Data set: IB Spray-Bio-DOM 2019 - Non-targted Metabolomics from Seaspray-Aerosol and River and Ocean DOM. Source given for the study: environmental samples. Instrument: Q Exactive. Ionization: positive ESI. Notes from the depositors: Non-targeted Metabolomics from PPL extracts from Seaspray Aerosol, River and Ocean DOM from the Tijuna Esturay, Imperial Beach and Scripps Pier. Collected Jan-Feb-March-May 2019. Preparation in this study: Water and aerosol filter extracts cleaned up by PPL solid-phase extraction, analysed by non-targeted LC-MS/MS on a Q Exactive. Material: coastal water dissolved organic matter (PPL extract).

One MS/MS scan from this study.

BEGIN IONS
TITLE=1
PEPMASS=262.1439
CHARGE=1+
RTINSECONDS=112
109.065 1 C7H9O+
111.044 1 C6H7O2+
125.060 1 C7H9O2+
126.055 1 C6H8NO2+
142.050 1 C6H8NO3+
146.097 1 C10H12N+
148.076 1 C9H10NO+
152.071 1 C8H10NO2+
153.054 1 C8H9O3+
158.096 1 C11H12N+
167.071 1 C9H11O3+
170.081 1 C8H12NO3+
172.112 1 C12H14N+
181.086 1 C10H13O3+
192.103 1 C11H14NO2+
198.129 1 C14H16N+
202.086 1 C12H12NO2+
202.124 1 C13H16NO+
209.081 1
216.102 1 C13H14NO2+
216.139 1 C14H18NO+
217.098 1
218.117 1 C13H16NO2+
220.117 1
221.118 1
244.097 1
244.134 3 C15H18NO2+
262.144 100 C15H20NO3+ (precursor)
END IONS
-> The ion is C15H20NO3+.
